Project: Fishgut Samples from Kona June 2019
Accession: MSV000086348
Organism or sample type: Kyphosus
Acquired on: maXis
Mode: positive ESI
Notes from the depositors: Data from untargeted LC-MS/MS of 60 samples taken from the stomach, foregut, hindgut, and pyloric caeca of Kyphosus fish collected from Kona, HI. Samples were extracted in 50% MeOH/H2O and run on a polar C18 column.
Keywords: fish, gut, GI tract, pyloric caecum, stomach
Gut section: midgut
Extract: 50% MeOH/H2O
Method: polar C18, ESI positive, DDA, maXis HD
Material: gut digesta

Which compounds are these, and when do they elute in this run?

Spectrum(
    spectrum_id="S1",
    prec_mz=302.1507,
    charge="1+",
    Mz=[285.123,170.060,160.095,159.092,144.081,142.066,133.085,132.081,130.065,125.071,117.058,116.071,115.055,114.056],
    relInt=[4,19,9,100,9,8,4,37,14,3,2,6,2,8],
    ion=["C16H17N2O3+","C11H8NO+","","C10H11N2+","C10H10N+","","","C9H10N+","","","","","",""]
)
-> Tentative: trp-pro (C16H19N3O3, [M+H]+), NC(Cc1c[nH]c2ccccc12)C(=O)N1CCCC1C(=O)O, or a close isomer. (Organic acids and derivatives > Carboxylic acids and derivatives). Eluted at 3.7 min.

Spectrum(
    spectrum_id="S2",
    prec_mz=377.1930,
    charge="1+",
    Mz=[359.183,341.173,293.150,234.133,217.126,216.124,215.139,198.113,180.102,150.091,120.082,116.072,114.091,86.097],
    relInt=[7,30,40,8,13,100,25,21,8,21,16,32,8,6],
    ion=["C16H27N2O7+","C16H25N2O6+","C15H21N2O4+","C10H20NO5+","","C10H18NO4+","C10H19N2O3+","C10H16NO3+","C10H14NO2+","C9H12NO+","C8H10N+","C5H10NO2+","C6H12NO+","C5H12N+"]
)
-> Likely formula C16H28N2O8 ([M+H]+, ion C16H29N2O8+). Likely class: Carboxylic acids and derivatives. Eluted at 1.4 min.
Structure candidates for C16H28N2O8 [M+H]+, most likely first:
CC(C)C(NCC(=O)C(O)C(O)C(O)CO)C(=O)N1CCCC1C(=O)O (in silico) (14%)
none of these (86%)

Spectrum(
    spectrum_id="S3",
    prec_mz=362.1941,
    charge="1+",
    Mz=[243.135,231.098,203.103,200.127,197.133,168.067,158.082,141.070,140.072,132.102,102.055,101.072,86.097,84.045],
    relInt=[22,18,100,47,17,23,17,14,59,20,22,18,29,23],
    ion=["C11H19N2O4+","C9H15N2O5+","C8H15N2O4+","","","C8H10NO3+","C7H12NO3+","C11H9+","","C6H14NO2+","C4H8NO2+","","C5H12N+","C4H6NO+"]
)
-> Likely formula C15H27N3O7 ([M+H]+, ion C15H28N3O7+). Eluted at 3.1 min.
Structure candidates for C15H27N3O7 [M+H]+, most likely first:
Thr-Glu-Leu, CC(C)CC(NC(=O)C(CCC(=O)O)NC(=O)C(N)C(C)O)C(=O)O (16%)
Thr-Glu-Ile, CCC(C)C(NC(=O)C(CCC(=O)O)NC(=O)C(N)C(C)O)C(=O)O (14%)
none of these (70%)

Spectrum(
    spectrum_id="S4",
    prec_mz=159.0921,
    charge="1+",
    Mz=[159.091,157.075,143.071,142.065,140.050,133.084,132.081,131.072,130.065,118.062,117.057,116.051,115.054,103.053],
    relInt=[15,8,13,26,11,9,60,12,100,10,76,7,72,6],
    ion=["C10H11N2+ precursor","","","","","","C9H10N+","","C9H8N+","","C8H7N+•","","C9H7+",""]
)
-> Likely formula C10H10N2 ([M+H]+, ion C10H11N2+). Likely class: Indoles and derivatives. Eluted at 2.6 min.
Structure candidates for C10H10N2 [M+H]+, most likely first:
1,2,3,4-tetrahydropyrrolo[2,3-b]indole, c1ccc2c3c([nH]c2c1)NCC3 (39%)
3-(aziridin-2-yl)-1H-indole, c1ccc2c(C3CN3)c[nH]c2c1 (10%)
2-(1H-indol-3-yl)ethanimine, N=CCc1c[nH]c2ccccc12 (6%)
none of these (45%)

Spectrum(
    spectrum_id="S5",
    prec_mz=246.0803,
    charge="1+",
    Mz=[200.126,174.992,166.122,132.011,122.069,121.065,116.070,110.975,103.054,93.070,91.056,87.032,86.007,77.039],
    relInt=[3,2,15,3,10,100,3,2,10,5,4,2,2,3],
    ion=["","","","","","C8H9O+","","","C8H7+","C7H9+","","","",""]
)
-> The ion is C10H16NO4S+. Likely class: Organic sulfuric acids and derivatives. Eluted at 1.0 min.

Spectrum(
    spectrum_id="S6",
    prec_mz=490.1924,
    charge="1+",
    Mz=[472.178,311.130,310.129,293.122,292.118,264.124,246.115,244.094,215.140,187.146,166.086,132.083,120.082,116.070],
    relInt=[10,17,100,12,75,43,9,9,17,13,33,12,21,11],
    ion=["","","C15H20NO6+","","C15H18NO5+","C14H18NO4+","","","","","C9H12NO2+","","C8H10N+","C5H10NO2+"]
)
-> Likely formula C21H31NO12 ([M+H]+, ion C21H32NO12+). Likely class: Carboxylic acids and derivatives. Eluted at 1.5 min.
Structure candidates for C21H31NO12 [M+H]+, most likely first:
O=C(O)C(Cc1ccccc1)NCC1(O)OCC(O)C(OC2OC(CO)C(O)C(O)C2O)C1O (24%)
O=C(O)C(Cc1ccccc1)NCC1(O)OC(CO)C(OC2OC(CO)C(O)C(O)C2O)C1O (in silico) (6%)
none of these (70%)

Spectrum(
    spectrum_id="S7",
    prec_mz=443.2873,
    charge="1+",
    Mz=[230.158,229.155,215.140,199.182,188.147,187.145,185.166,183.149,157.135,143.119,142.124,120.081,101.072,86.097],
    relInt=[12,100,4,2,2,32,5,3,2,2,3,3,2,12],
    ion=["","C11H21N2O3+","","","","C9H19N2O2+","","","","","","","","C5H12N+"]
)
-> Likely formula C21H38N4O6 ([M+H]+, ion C21H39N4O6+). Eluted at 4.0 min.

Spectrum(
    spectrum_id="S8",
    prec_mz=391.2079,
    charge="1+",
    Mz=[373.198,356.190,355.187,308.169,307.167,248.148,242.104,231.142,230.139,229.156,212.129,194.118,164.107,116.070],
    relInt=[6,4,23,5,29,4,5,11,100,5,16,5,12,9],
    ion=["C17H29N2O7+","","C17H27N2O6+","","C16H23N2O4+","","C11H16NO5+","","C11H20NO4+","C11H21N2O3+","C11H18NO3+","C11H16NO2+","C10H14NO+","C5H10NO2+"]
)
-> Likely formula C17H30N2O8 ([M+H]+, ion C17H31N2O8+). Likely class: Carboxylic acids and derivatives. Eluted at 3.0 min.
Structure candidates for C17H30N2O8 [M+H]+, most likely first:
CC(C)CC(NCC(=O)C(O)C(O)C(O)CO)C(=O)N1CCCC1C(=O)O (in silico) (17%)
CCC(C)C(NCC(=O)C(O)C(O)C(O)CO)C(=O)N1CCCC1C(=O)O (in silico) (3%)
none of these (80%)

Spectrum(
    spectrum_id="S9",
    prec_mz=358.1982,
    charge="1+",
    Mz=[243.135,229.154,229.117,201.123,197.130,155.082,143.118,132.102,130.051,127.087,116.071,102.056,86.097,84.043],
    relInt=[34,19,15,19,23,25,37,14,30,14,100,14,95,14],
    ion=["C11H19N2O4+","","","C9H17N2O3+","","C7H11N2O2+","C7H15N2O+","C6H14NO2+","C5H8NO3+","C6H11N2O+","C5H10NO2+","C4H8NO2+","C5H12N+",""]
)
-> Likely formula C16H27N3O6 ([M+H]+, ion C16H28N3O6+). Eluted at 3.6 min.

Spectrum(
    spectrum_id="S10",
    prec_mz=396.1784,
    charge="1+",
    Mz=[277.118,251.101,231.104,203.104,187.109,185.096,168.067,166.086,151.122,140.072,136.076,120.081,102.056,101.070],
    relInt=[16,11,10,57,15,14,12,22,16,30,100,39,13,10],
    ion=["C14H17N2O4+","","C17H13N+•","C8H15N2O4+","C8H15N2O3+","","C8H10NO3+","C9H12NO2+","C9H15N2+","C7H10NO2+","C8H10NO+","C8H10N+","C4H8NO2+",""]
)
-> Likely formula C18H25N3O7 ([M+H]+, ion C18H26N3O7+). Eluted at 3.4 min.

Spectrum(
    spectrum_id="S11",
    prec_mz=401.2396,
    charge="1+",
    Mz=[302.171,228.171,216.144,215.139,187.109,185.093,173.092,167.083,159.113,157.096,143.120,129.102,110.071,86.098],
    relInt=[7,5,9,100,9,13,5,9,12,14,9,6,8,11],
    ion=["C13H24N3O5+","C11H22N3O2+","","C10H19N2O3+","","C8H13N2O3+","C7H13N2O3+","","C7H15N2O2+","","","C6H13N2O+","C5H8N3+",""]
)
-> Likely formula C18H32N4O6 ([M+H]+, ion C18H33N4O6+). Eluted at 3.2 min.
Structure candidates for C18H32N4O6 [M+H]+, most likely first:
CC(C)C(N)C(=O)NC(CO)C(=O)N1CCCC1C(=O)NC(C(=O)O)C(C)C (in silico) (11%)
CC(C)C(NC(=O)C1CCCN1C(=O)C(NC(=O)C(N)CO)C(C)C)C(=O)O (in silico) (7%)
none of these (82%)

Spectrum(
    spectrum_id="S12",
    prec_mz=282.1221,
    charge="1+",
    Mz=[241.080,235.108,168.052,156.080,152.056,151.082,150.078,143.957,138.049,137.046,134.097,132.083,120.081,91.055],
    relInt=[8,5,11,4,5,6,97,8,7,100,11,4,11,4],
    ion=["","","C5H6N5O2+","","C5H6N5O+","","C6H8N5+","","","C5H5N4O+","C9H12N+","","C8H10N+",""]
)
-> The ion is C11H16N5O4+. Likely class: Purine nucleosides. Eluted at 1.5 min.

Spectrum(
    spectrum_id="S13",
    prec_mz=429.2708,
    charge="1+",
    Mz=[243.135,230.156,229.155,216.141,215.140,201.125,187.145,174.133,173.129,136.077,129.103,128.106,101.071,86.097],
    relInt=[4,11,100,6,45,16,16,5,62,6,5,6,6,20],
    ion=["C11H19N2O4+","","C11H21N2O3+","","C10H19N2O3+","C9H17N2O3+","C9H19N2O2+","","C8H17N2O2+","C8H10NO+","C6H13N2O+","","C4H9N2O+","C5H12N+"]
)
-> Likely formula C20H36N4O6 ([M+H]+, ion C20H37N4O6+). Eluted at 3.7 min.
Structure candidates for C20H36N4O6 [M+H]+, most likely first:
CCC(C)C(NC(=O)C1CCCN1C(=O)C(NC(=O)C(N)C(C)O)C(C)C)C(=O)O (in silico) (7%)
CC(C)CC(NC(=O)C1CCCN1C(=O)C(NC(=O)C(N)C(C)O)C(C)C)C(=O)O (in silico) (6%)
none of these (87%)

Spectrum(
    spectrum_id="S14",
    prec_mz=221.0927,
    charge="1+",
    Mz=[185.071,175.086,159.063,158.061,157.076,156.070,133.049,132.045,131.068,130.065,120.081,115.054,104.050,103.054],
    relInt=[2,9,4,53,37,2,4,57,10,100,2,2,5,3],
    ion=["","C10H11N2O+","","C10H8NO+","C10H9N2+","","","C8H6NO+","","C9H8N+","","","C7H6N+",""]
)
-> Likely formula C11H12N2O3 ([M+H]+, ion C11H13N2O3+). Likely class: Indoles and derivatives. Eluted at 1.0 min.
Structure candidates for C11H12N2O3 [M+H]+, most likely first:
Oxindolylalanine, NC(CC1C(=O)Nc2ccccc21)C(=O)O (22%)
2-amino-3-(3-hydroxyindol-3-yl)propanoic acid, NC(CC1(O)C=Nc2ccccc21)C(=O)O (5%)
2-(3-amino-2-oxo-3,4-dihydro-1H-quinolin-4-yl)acetic acid, NC1C(=O)Nc2ccccc2C1CC(=O)O (4%)
NC1CC2(O)C(O)c3ccccc3N2C1=O (in silico) (3%)
none of these (66%)

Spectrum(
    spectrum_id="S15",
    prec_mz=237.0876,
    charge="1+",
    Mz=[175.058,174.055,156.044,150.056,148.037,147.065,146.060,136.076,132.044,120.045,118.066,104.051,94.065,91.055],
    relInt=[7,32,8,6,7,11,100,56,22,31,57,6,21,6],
    ion=["","C10H8NO2+","C10H6NO+","C8H8NO2+","","","C9H8NO+","C8H10NO+","","C7H6NO+","C8H8N+","","C6H8N+","C7H7+"]
)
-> Formula C11H12N2O4, ion [M+H]+. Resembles Formylkynurenine (NC(CC(=O)c1ccccc1NC=O)C(=O)O) but not peak for peak; possibly an isomer. Compound class: Organic oxygen compounds / Organooxygen compounds. Eluted at 1.5 min.

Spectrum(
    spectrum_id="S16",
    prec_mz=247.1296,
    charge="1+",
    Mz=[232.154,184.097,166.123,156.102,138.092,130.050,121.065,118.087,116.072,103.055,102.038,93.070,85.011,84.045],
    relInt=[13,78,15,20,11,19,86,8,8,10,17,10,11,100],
    ion=["","C9H14NO3+","","C8H14NO2+","C8H12NO+","C5H8NO3+","C8H9O+","C5H12NO2+","C5H10NO2+","C8H7+","","C7H9+","","C4H6NO+"]
)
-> Likely formula C10H18N2O5 ([M+H]+, ion C10H19N2O5+). Eluted at 1.2 min.
Structure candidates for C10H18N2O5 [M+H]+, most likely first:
gamma-glutamylvaline, CC(C)C(NC(=O)CCC(N)C(=O)O)C(=O)O (24%)
none of these (76%)

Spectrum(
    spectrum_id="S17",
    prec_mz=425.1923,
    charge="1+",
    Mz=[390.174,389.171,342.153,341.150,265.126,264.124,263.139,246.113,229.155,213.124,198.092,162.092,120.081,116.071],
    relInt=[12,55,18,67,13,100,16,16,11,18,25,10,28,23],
    ion=["","C20H25N2O6+","","C19H21N2O4+","","C14H18NO4+","C14H19N2O3+","C14H16NO3+","C11H21N2O3+","C10H17N2O3+","C13H12NO+","C10H12NO+","C8H10N+","C5H10NO2+"]
)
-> Likely formula C20H28N2O8 ([M+H]+, ion C20H29N2O8+). Likely class: Carboxylic acids and derivatives. Eluted at 3.6 min.
Structure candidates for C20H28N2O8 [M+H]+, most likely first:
O=C(CNC(Cc1ccccc1)C(=O)N1CCCC1C(=O)O)C(O)C(O)C(O)CO (in silico) (19%)
O=C(O)C1CCCN1C(=O)C(Cc1ccccc1)NCC1(O)OC(CO)C(O)C1O (in silico) (4%)
none of these (77%)

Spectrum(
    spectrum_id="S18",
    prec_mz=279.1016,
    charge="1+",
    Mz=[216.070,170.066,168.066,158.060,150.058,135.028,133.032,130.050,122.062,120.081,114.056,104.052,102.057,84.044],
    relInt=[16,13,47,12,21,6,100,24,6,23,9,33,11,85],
    ion=["C9H14NO3S+","","C8H10NO3+","","C5H12NO2S+","","C5H9O2S+","C5H8NO3+","","","","","","C4H6NO+"]
)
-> C10H18N2O5S, [M+H]+: gamma-Glutamylmethionine or an isomer (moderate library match). CSCCC(NC(=O)CCC(N)C(=O)O)C(=O)O. Belongs to Organic acids and derivatives / Carboxylic acids and derivatives. Eluted at 1.3 min.

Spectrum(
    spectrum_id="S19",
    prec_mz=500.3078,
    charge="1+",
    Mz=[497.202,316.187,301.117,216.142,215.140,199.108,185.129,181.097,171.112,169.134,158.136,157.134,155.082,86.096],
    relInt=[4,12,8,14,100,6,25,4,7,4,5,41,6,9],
    ion=["","C14H26N3O5+","","","C10H19N2O3+","C9H15N2O3+","C9H17N2O2+","C9H13N2O2+","","C9H17N2O+","","C8H17N2O+","C7H11N2O2+","C5H12N+"]
)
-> Likely formula C23H41N5O7 ([M+H]+, ion C23H42N5O7+). Likely class: Polypeptides. Eluted at 3.7 min.
Structure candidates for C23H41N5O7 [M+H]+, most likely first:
CCC(C)C(NC(=O)C(C)N)C(=O)NC(C(=O)N1CCCC1C(=O)NC(C(=O)O)C(C)C)C(C)O (in silico) (5%)
CC(C)CC(NC(=O)C(C)N)C(=O)NC(C(=O)N1CCCC1C(=O)NC(C(=O)O)C(C)C)C(C)O (in silico) (5%)
CCC(C)C(N)C(=O)NC(C)C(=O)NC(C(=O)N1CCCC1C(=O)NC(C(=O)O)C(C)C)C(C)O (in silico) (4%)
none of these (86%)

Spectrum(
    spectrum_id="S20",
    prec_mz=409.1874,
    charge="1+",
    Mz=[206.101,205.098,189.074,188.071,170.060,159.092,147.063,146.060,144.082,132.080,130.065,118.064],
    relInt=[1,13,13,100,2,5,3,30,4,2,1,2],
    ion=["","C11H13N2O2+","","C11H10NO2+","","C10H11N2+","","C9H8NO+","C10H10N+","","",""]
)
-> The ion is C22H25N4O4+. Eluted at 2.6 min.
Structure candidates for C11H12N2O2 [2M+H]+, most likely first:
Tryptophan, NC(Cc1c[nH]c2ccccc12)C(=O)O (30%)
none of these (70%)

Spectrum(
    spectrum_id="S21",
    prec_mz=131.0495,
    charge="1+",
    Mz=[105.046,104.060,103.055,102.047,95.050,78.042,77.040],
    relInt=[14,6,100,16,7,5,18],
    ion=["","","C8H7+","C8H6+•","","",""]
)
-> The ion is C9H7O+. Eluted at 1.4 min.

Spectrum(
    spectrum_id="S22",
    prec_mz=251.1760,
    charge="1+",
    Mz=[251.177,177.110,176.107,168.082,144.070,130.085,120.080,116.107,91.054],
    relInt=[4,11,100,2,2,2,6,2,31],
    ion=["C14H23N2O2+ precursor","","C11H14NO+","","","","C8H10N+","","C7H7+"]
)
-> Likely formula C14H22N2O2 ([M+H]+, ion C14H23N2O2+). Likely class: Benzene and substituted derivatives. Eluted at 3.1 min.

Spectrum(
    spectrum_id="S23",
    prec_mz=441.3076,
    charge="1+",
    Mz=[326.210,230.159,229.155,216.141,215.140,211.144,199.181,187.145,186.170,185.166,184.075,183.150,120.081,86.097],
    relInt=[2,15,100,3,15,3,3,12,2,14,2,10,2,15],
    ion=["","","C11H21N2O3+","","C10H19N2O3+","","","C9H19N2O2+","","C10H21N2O+","","C10H19N2O+","","C5H12N+"]
)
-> Likely formula C22H40N4O5 ([M+H]+, ion C22H41N4O5+). Eluted at 4.0 min.

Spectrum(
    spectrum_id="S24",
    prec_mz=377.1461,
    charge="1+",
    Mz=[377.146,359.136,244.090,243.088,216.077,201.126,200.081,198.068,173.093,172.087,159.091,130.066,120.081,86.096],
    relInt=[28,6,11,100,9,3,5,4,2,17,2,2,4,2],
    ion=["C17H21N4O6+ precursor","C17H19N4O5+","","","","","","","","C10H10N3+","","","",""]
)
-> Formula C17H20N4O6, ion [M+H]+. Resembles Riboflavin (c1c(C)c(C)cc2c1nc1c(=O)[nH]c(=O)nc-1n2CC(O)C(O)C(O)CO) but not peak for peak; possibly an isomer. Compound class: Organoheterocyclic compounds / Pteridines and derivatives. Eluted at 3.7 min.

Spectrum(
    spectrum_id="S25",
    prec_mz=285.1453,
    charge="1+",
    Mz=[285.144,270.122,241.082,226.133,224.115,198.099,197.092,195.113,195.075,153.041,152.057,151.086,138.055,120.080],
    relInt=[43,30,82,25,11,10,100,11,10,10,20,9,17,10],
    ion=["C13H21N2O5+ precursor","C12H18N2O5+•","C10H13N2O5+","","C11H16N2O3+•","","C9H13N2O3+","C10H15N2O2+","","","","","C7H8NO2+",""]
)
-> Formula C13H20N2O5, ion [M+H]+. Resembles Palythene (CC=CNC1=C(OC)C(=NCC(=O)O)CC(O)(CO)C1) but not peak for peak; possibly an isomer. Ambiguous: CCC=NC1=C(OC)C(=NCC(=O)O)CC(O)(CO)C1 fits too. Eluted at 1.3 min.

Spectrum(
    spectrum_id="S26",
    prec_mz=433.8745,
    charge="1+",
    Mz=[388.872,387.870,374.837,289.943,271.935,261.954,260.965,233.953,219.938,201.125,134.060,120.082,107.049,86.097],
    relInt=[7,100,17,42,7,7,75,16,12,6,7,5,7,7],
    ion=["","C13H8BrClNS3+","C12H5BrClOS3+","","","","","","","","C8H8NO+","","C7H7O+",""]
)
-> The ion is C14H10BrClNO2S3+. Likely class: Carboxylic acids and derivatives. Eluted at 3.7 min.

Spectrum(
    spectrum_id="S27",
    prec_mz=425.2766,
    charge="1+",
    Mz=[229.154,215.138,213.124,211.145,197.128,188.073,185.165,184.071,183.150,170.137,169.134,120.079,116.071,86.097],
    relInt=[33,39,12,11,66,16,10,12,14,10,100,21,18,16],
    ion=["C11H21N2O3+","","C10H17N2O3+","C11H19N2O2+","C10H17N2O2+","","C10H21N2O+","","C10H19N2O+","","C9H17N2O+","","C5H10NO2+","C5H12N+"]
)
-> Likely formula C21H36N4O5 ([M+H]+, ion C21H37N4O5+). Eluted at 3.9 min.
Structure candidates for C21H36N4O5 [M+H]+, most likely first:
CC(C)CC(NC(=O)C(NC(=O)C1CCCN1)C(C)C)C(=O)N1CCCC1C(=O)O (in silico) (7%)
CCC(C)C(NC(=O)C(NC(=O)C1CCCN1)C(C)C)C(=O)N1CCCC1C(=O)O (in silico) (5%)
none of these (88%)

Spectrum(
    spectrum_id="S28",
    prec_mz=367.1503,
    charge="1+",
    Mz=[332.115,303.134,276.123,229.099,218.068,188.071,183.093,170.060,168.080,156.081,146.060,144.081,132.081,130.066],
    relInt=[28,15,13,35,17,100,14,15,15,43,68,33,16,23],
    ion=["C17H18NO6+","C16H19N2O4+","C15H18NO4+","C13H13N2O2+","","C11H10NO2+","C12H11N2+","C11H8NO+","C12H10N+","C11H10N+","C9H8NO+","C10H10N+","C9H10N+","C9H8N+ indolylmethyl (quinolinium)"]
)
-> 1-beta-D-Glucopyranosyl-L-tryptophan, C17H22N2O7, [M+H]+, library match (level 2). SMILES NC(Cc1cn(C2OC(CO)C(O)C(O)C2O)c2ccccc12)C(=O)O. Eluted at 2.5 min.

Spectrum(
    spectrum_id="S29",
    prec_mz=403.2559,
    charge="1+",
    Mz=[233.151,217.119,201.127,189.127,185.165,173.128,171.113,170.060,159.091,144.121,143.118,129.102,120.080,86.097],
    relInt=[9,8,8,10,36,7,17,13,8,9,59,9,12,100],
    ion=["C10H21N2O4+","C9H17N2O4+","","C13H17O+","C10H21N2O+","C8H17N2O2+","C8H15N2O2+","C11H8NO+","C10H11N2+","","C7H15N2O+","C6H13N2O+","C8H10N+","C5H12N+"]
)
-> Likely formula C18H34N4O6 ([M+H]+, ion C18H35N4O6+). Eluted at 3.7 min.
